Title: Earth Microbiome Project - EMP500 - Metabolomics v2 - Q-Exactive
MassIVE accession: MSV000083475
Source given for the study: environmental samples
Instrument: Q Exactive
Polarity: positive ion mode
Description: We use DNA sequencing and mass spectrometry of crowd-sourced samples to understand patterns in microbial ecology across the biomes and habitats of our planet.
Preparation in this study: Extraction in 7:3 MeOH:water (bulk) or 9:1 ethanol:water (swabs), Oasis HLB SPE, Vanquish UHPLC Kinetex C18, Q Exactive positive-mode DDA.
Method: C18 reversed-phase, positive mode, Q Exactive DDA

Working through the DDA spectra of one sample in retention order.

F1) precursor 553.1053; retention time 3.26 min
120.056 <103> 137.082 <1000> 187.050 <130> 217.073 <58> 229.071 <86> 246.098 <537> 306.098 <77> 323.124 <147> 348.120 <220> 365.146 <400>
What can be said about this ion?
Ion C22H22BrN10O3+, likely [M+H]+ of C22H21BrN10O3; structure open. Class: Pyrroloazepines.
Peak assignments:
120.056 C6H6N3+
137.082 C6H9N4+
187.050 C10H7N2O2+
217.073 C10H9N4O2+
229.071 C11H9N4O2+
246.098 C11H12N5O2+
306.098 C16H12N5O2+
323.124 C16H15N6O2+
348.120 C17H14N7O2+
365.146 C17H17N8O2+

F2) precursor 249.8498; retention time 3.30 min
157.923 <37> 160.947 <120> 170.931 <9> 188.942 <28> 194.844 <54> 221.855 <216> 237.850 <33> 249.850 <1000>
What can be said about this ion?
Composition C5H2Br2NO+; not identified further.
Ranked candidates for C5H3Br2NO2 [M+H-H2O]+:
4,5-dibromo-1H-pyrrole-2-carboxylic acid, O=C(O)c1cc(Br)c(Br)[nH]1, p=0.19
other, p=0.81
Peak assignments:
157.923 C4HBrNO+ (loss of CHBr)
194.844 C3HBr2+ (loss of C2HNO)
221.855 C4H2Br2N+ (loss of CO)
249.850 C5H2Br2NO+ precursor

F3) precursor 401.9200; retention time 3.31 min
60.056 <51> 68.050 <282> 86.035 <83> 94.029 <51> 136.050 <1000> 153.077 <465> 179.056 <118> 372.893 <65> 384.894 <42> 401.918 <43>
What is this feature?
Ion C11H10Br2N5O2+, likely [M+H]+ of C11H9Br2N5O2; structure open. Class: Carboxylic acids and derivatives.
Ranked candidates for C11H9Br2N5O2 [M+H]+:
NC1=NC(=O)C(=CC2CNC(=O)c3cc(Br)c(Br)n32)N1 (in silico), p=0.16
other, p=0.84
Peak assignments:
68.050 C4H6N+
94.029 C5H4NO+
136.050 C6H6N3O+
153.077 C6H9N4O+
179.056 C7H7N4O2+
372.893 C10H7Br2N4O2+ (loss of CH3N)
384.894 C11H7Br2N4O2+ (loss of NH3)
401.918 C11H10Br2N5O2+ precursor

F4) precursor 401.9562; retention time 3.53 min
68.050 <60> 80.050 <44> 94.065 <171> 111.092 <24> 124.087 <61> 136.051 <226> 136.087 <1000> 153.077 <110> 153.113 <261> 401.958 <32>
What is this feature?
Ion C12H14Br2N5O+, likely [M+H]+ of C12H13Br2N5O; structure open.
Ranked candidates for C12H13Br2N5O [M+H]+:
Cn1c(C=CCNC(=O)c2cc(Br)c(Br)[nH]2)cnc1N, p=0.34
Nc1nc(C=CCCNC(=O)c2cc(Br)c(Br)[nH]2)c[nH]1 (in silico), p=0.03
CNc1ncc(C=CCNC(=O)c2cc(Br)c(Br)[nH]2)[nH]1, p=0.03
other, p=0.60
Peak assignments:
68.050 C4H6N+
80.050 C5H6N+
94.065 C6H8N+
124.087 C6H10N3+
136.051 C6H6N3O+
136.087 C7H10N3+
153.077 C6H9N4O+
153.113 C7H13N4+
401.958 C12H14Br2N5O+ precursor

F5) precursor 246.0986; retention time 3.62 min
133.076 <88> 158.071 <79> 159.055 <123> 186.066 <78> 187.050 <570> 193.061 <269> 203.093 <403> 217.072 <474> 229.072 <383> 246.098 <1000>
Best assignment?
Composition C11H12N5O2+; not identified further.
Peak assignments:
133.076 C8H9N2+
158.071 C9H8N3+ (loss of C2H4N2O2)
159.055 C9H7N2O+ (loss of C2H5N3O)
186.066 C10H8N3O+ (loss of CH4N2O)
187.050 C10H7N2O2+ (loss of CH5N3)
203.093 C10H11N4O+ (loss of HNCO)
217.072 C10H9N4O2+ (loss of CH3N)
229.072 C11H9N4O2+ (loss of NH3)
246.098 C11H12N5O2+ precursor

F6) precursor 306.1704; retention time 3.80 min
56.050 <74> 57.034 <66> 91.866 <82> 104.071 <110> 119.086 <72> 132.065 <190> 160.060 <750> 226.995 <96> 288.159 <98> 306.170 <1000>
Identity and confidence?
Ion C17H24NO4+; neutral C17H23NO4, RDBE 7; structure open.
Peak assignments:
56.050 C3H6N+
57.034 C3H5O+
104.071 C4H10NO2+
119.086 C9H11+
132.065 C5H10NO3+
160.060 C6H10NO4+
288.159 C17H22NO3+ (loss of H2O)
306.170 C17H24NO4+ precursor

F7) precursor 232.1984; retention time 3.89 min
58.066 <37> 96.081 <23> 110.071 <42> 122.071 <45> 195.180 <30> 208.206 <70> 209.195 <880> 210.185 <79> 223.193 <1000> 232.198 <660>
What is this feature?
No confident match or formula.

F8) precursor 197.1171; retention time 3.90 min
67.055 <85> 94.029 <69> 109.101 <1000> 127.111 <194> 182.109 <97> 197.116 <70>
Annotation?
Composition C11H17O3+; not identified further.
Ranked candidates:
(2,5,5-trimethyl-4-oxocyclohex-2-en-1-yl) acetate, CC(=O)OC1CC(C)(C)C(=O)C=C1C as [M+H]+, p=0.08
COC(=O)C12CCCCC1CC(=O)C2 as [M+H]+, p=0.05
Methyl camphorate, (+)-, COC(=O)C1CCC(C)(C(=O)O)C1(C)C as [M+H-H2O]+, p=0.04
other, p=0.83
Peak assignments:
67.055 C5H7+
109.101 C8H13+ (loss of C3H4O3)
127.111 C8H15O+ (loss of C3H2O2)
197.116 C11H17O3+ precursor

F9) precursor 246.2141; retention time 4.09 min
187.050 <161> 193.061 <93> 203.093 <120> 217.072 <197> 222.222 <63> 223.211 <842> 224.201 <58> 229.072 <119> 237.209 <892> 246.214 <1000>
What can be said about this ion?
Not annotated.

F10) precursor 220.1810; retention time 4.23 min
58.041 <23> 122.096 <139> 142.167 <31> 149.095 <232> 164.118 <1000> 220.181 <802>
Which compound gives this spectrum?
Composition C13H22N3+; not identified further.
Peak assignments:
122.096 C8H12N+ (loss of C5H10N2)
149.095 C8H11N3+•
164.118 C9H14N3+ (loss of C4H8)
220.181 C13H22N3+ precursor

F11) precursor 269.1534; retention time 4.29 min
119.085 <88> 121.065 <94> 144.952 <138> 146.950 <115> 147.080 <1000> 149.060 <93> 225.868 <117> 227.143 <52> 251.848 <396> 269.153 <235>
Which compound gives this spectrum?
Composition C18H21O2+; not identified further.
Peak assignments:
119.085 C9H11+
121.065 C8H9O+
147.080 C10H11O+
149.060 C9H9O2+
227.143 C16H19O+ (loss of C2H2O)
269.153 C18H21O2+ precursor

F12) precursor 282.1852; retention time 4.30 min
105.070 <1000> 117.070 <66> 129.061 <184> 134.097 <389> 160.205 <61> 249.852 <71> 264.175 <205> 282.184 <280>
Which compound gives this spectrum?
Ion C19H24NO+, likely [M+H]+ of C19H23NO; structure open.
Ranked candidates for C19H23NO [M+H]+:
4-phenyl-1-(2-phenylethyl)piperidin-4-ol, OC1(c2ccccc2)CCN(CCc2ccccc2)CC1, p=0.12
other, p=0.88
Peak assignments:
105.070 C8H9+
117.070 C9H9+
134.097 C9H12N+
264.175 C19H22N+ (loss of H2O)
282.184 C19H24NO+ precursor

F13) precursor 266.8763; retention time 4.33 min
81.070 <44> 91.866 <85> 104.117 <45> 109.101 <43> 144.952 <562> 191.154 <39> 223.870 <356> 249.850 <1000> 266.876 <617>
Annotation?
Ion C5H5Br2N2O+, likely [M+H]+ of C5H4Br2N2O; structure open. Class: Carboxylic acids and derivatives.
Ranked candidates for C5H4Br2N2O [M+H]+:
4,5-dibromo-1h-pyrrole-2-carboxamide, NC(=O)c1cc(Br)c(Br)[nH]1, p=0.22
dibromopyrrole-2-carboxamide, NC(=O)c1[nH]cc(Br)c1Br, p=0.13
other, p=0.65
Peak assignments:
223.870 C4H4Br2N+ (loss of HNCO)
249.850 C5H2Br2NO+ (loss of NH3)
266.876 C5H5Br2N2O+ precursor

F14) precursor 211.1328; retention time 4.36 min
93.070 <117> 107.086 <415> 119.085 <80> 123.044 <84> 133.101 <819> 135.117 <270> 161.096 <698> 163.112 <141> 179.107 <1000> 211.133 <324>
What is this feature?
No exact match. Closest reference: Loliolide, CC1(C)CC(O)CC2(C)OC(=O)C=C12 ([M+H]+ 197.1172), shifted by +14.0157 (+CH2). 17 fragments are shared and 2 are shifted. So [M+H]+ of C12H18O3. Reads as one more CH2 (methylated form or homolog).
Peak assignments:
93.070 C7H9+
107.086 C8H11+
119.085 C9H11+ (loss of C3H8O3)
123.044 C7H7O2+ (loss of C5H12O)
133.101 C10H13+ (loss of C2H6O3)
135.117 C10H15+ (loss of C2H4O3)
161.096 C11H13O+ (loss of CH6O2)
179.107 C11H15O2+ (loss of CH4O)
211.133 C12H19O3+ precursor

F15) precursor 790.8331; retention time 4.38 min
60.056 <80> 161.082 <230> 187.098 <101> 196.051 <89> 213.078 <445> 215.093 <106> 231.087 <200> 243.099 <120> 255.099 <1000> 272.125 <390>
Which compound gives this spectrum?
Unassigned.

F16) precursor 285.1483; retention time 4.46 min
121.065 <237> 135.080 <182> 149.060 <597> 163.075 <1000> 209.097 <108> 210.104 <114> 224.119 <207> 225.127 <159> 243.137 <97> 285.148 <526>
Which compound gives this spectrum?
Composition C18H21O3+; not identified further.
Peak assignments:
121.065 C8H9O+
135.080 C9H11O+
149.060 C9H9O2+
163.075 C10H11O2+
209.097 C15H13O+ (loss of C3H8O2)
210.104 C15H14O+•
224.119 C16H16O+•
225.127 C16H17O+ (loss of C2H4O2)
285.148 C18H21O3+ precursor

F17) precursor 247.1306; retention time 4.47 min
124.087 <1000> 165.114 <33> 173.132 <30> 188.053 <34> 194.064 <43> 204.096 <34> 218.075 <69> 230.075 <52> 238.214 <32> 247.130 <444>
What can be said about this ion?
Ion C13H20NaO3+, likely [M+Na]+ of C13H20O3; structure open. This ion alone may not settle the call.

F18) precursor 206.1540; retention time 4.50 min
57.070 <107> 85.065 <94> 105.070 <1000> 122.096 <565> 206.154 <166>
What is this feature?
Ion C13H20NO+, likely [M+H]+ of C13H19NO; structure open. Class: Fatty Acyls.
Ranked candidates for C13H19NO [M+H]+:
N-(2-phenylethyl)pentanamide, CCCCC(=O)NCCc1ccccc1, p=0.19
3-methyl-n-(2-phenylethyl)butanamide, CC(C)CC(=O)NCCc1ccccc1, p=0.19
2-Methylbutyric acid 2-phenylethylamide, CCC(C)C(=O)NCCc1ccccc1, p=0.03
other, p=0.59
Peak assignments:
57.070 C4H9+
85.065 C5H9O+
105.070 C8H9+
122.096 C8H12N+ (loss of C5H8O)
206.154 C13H20NO+ precursor

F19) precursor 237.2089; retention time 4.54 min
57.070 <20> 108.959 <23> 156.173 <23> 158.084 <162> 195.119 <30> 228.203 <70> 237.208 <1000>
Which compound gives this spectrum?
Unknown.

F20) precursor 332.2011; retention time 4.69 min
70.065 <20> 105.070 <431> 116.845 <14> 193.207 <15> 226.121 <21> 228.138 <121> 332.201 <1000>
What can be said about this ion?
Best ion formula, uncertain: C23H26NO+.
Ranked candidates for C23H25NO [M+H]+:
2-[1-phenyl-3-(1-phenylethylamino)propyl]phenol, CC(NCCC(c1ccccc1)c1ccccc1O)c1ccccc1, p=0.21
Cc1ccc(COc2ccc(CNCCc3ccccc3)cc2)cc1, p=0.09
Cc1cccc(COc2ccc(CNCCc3ccccc3)cc2)c1, p=0.05
other, p=0.65
Peak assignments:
70.065 C4H8N+
105.070 C8H9+
228.138 C15H18NO+
332.201 C23H26NO+ precursor

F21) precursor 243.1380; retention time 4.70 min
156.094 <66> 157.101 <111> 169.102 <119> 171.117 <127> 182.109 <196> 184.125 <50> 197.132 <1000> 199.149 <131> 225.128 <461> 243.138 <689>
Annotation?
Composition C16H19O2+; not identified further.
Peak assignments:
157.101 C12H13+ (loss of C4H6O2)
169.102 C13H13+ (loss of C3H6O2)
171.117 C13H15+ (loss of C3H4O2)
182.109 C14H14+•
197.132 C15H17+ (loss of CH2O2)
199.149 C15H19+ (loss of CO2)
225.128 C16H17O+ (loss of H2O)
243.138 C16H19O2+ precursor

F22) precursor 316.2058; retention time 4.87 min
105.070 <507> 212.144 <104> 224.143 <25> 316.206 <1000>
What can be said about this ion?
Composition C23H26N+; not identified further.
Peak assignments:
105.070 C8H9+
212.144 C15H18N+
224.143 C16H18N+ (loss of C7H8)
316.206 C23H26N+ precursor

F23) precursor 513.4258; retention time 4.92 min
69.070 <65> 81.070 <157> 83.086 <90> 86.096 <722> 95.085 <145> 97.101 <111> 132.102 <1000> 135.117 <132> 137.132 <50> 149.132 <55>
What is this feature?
Composition C29H57N2O5+; not identified further. Class: Carboxylic acids and derivatives.
Peak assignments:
69.070 C5H9+
81.070 C6H9+
83.086 C6H11+
86.096 C5H12N+
95.085 C7H11+
97.101 C7H13+
132.102 C6H14NO2+
135.117 C10H15+
137.132 C10H17+
149.132 C11H17+

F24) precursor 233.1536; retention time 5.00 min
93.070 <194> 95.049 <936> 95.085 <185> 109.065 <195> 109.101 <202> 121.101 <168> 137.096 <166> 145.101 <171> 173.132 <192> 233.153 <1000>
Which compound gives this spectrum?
Composition C15H21O2+; not identified further.
Peak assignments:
93.070 C7H9+
95.049 C6H7O+
95.085 C7H11+
109.065 C7H9O+
109.101 C8H13+
121.101 C9H13+
137.096 C9H13O+ (loss of C6H8O)
145.101 C11H13+ (loss of C4H8O2)
173.132 C13H17+ (loss of C2H4O2)
233.153 C15H21O2+ precursor

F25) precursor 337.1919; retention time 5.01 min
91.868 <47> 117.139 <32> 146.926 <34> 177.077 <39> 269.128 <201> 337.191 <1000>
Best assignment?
No annotation.

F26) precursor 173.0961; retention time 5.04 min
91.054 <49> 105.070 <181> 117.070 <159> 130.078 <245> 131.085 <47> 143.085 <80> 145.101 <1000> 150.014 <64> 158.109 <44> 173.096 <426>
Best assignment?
Composition C12H13O+; not identified further.
Peak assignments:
91.054 C7H7+ (loss of C5H6O)
105.070 C8H9+ (loss of C4H4O)
117.070 C9H9+ (loss of C3H4O)
130.078 C10H10+•
131.085 C10H11+ (loss of C2H2O)
143.085 C11H11+ (loss of CH2O)
145.101 C11H13+ (loss of CO)
173.096 C12H13O+ precursor

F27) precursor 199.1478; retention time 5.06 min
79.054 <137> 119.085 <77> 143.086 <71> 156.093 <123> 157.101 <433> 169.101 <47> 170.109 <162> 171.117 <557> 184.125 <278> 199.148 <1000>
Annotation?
Composition C15H19+; not identified further.
Peak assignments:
79.054 C6H7+
119.085 C9H11+ (loss of C6H8)
143.086 C11H11+ (loss of C4H8)
156.093 C12H12+•
157.101 C12H13+ (loss of C3H6)
169.101 C13H13+ (loss of C2H6)
170.109 C13H14+•
171.117 C13H15+ (loss of C2H4)
184.125 C14H16+•
199.148 C15H19+ precursor

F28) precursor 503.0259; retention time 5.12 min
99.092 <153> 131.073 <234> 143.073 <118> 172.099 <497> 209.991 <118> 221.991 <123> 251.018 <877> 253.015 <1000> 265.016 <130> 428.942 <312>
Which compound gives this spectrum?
No annotation.

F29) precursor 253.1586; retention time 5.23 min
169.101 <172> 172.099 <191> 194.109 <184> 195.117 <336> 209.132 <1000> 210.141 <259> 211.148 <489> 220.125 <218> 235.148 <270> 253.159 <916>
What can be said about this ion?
Composition C18H21O+; not identified further.
Peak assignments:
169.101 C13H13+ (loss of C5H8O)
194.109 C15H14+•
195.117 C15H15+ (loss of C3H6O)
209.132 C16H17+ (loss of C2H4O)
210.141 C16H18+•
211.148 C16H19+ (loss of C2H2O)
220.125 C17H16+•
235.148 C18H19+ (loss of H2O)
253.159 C18H21O+ precursor

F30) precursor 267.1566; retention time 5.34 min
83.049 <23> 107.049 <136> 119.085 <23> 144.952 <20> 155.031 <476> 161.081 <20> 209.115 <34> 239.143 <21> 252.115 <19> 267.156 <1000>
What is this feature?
Ion C13H24NaO4+, likely [M+Na]+ of C13H24O4; structure open.
Peak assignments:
83.049 C5H7O+
107.049 C7H7O+
119.085 C9H11+
155.031 C5H8NaO4+
161.081 C7H13O4+
209.115 C10H18NaO3+ (loss of C3H6O)
267.156 C13H24NaO4+ precursor

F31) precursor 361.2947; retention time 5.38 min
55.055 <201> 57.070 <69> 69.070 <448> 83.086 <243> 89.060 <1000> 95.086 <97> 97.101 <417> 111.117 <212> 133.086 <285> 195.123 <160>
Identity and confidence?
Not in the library, but it fragments like 3,6,9,12-Tetraoxatetracosan-1-ol (CCCCCCCCCCCCOCCOCCOCCOCCO) offset by -2.0157 = -H2. (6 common, 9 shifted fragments) Likely C20H40O5, observed as [M+H]+. Treat the relationship as a lead only.
Peak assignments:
55.055 C4H7+
57.070 C4H9+
69.070 C5H9+
83.086 C6H11+
95.086 C7H11+
97.101 C7H13+
111.117 C8H15+
195.123 C8H19O5+

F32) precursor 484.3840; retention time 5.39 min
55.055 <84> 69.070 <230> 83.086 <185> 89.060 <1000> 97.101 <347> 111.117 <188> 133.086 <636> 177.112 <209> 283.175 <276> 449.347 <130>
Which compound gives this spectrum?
Ion C24H54NO8+, likely [M+NH4]+ of C24H50O8; structure open.
Ranked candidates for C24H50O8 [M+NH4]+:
CCCCCCCCCCC(O)COCCOCCOCCOCCOCCOCCO, p=0.48
OCCCCCCCCCCCCOCCOCCOCCOCCOCCOCCO, p=0.04
other, p=0.48
Peak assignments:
55.055 C4H7+
69.070 C5H9+
83.086 C6H11+
89.060 C4H9O2+
97.101 C7H13+
111.117 C8H15+
133.086 C6H13O3+
177.112 C8H17O4+
283.175 C12H27O7+
449.347 C24H49O7+ (loss of H2O + NH3)

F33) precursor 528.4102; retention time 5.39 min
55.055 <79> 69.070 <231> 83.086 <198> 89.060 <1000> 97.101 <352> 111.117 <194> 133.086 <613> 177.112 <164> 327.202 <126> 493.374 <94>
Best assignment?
Ion C26H58NO9+, likely [M+NH4]+ of C26H54O9; structure open.
Ranked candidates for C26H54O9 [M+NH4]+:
CCCCCCCCCCC(O)COCCOCCOCCOCCOCCOCCOCCO, p=0.15
OCCCCCCCCCCCCOCCOCCOCCOCCOCCOCCOCCO (in silico), p=0.05
CCCCCCCCCCCC(O)OCCOCCOCCOCCOCCOCCOCCO (in silico), p=0.03
other, p=0.77
Peak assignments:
55.055 C4H7+
69.070 C5H9+
83.086 C6H11+
89.060 C4H9O2+
97.101 C7H13+
111.117 C8H15+
133.086 C6H13O3+
177.112 C8H17O4+
327.202 C14H31O8+
493.374 C26H53O8+ (loss of H2O + NH3)

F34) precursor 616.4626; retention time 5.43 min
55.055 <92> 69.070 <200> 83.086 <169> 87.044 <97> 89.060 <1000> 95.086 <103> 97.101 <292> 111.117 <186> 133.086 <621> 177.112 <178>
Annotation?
Ion C30H66NO11+, likely [M+NH4]+ of C30H62O11; structure open. Class: Organooxygen compounds.
Ranked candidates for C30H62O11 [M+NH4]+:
CCCCCCCCCCC(O)COCCOCCOCCOCCOCCOCCOCCOCCOCCO, p=0.09
CCCCCCCCOCC(C)OCC(C)OCCOCCOCCOCCOCCOCCOCCOCCO (in silico), p=0.09
other, p=0.82
Peak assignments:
55.055 C4H7+
69.070 C5H9+
83.086 C6H11+
87.044 C4H7O2+
89.060 C4H9O2+
95.086 C7H11+
97.101 C7H13+
111.117 C8H15+
133.086 C6H13O3+
177.112 C8H17O4+

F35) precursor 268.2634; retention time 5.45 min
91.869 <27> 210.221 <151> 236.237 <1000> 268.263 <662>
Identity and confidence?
Composition C17H34NO+; not identified further.
Peak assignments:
210.221 C14H28N+ (loss of C3H6O)
236.237 C16H30N+ (loss of CH4O)
268.263 C17H34NO+ precursor

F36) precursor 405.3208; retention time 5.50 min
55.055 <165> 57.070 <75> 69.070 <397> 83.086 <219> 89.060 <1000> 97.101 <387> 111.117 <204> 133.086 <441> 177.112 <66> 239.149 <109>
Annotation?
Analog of Laureth-5 (CCCCCCCCCCCCOCCOCCOCCOCCOCCO); mass difference -2.0157, -H2. (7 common, 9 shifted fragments) That gives C22H44O6 ([M+H]+). Likely change: two fewer hydrogens (one more ring or double bond). The scaffold is a hypothesis.
Peak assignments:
55.055 C4H7+
57.070 C4H9+
69.070 C5H9+
83.086 C6H11+
97.101 C7H13+
111.117 C8H15+
239.149 C10H23O6+

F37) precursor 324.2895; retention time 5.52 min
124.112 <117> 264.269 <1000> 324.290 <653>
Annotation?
Composition C20H38NO2+; not identified further.
Peak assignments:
124.112 C8H14N+
264.269 C18H34N+ (loss of C2H4O2)
324.290 C20H38NO2+ precursor

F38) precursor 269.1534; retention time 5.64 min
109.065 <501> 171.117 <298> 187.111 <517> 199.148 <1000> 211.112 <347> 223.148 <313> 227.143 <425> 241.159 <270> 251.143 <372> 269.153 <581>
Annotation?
Composition C18H21O2+; not identified further.
Peak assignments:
109.065 C7H9O+
171.117 C13H15+ (loss of C5H6O2)
187.111 C13H15O+ (loss of C5H6O)
199.148 C15H19+ (loss of C3H2O2)
211.112 C15H15O+ (loss of C3H6O)
223.148 C17H19+ (loss of CH2O2)
227.143 C16H19O+ (loss of C2H2O)
241.159 C17H21O+ (loss of CO)
251.143 C18H19O+ (loss of H2O)
269.153 C18H21O2+ precursor
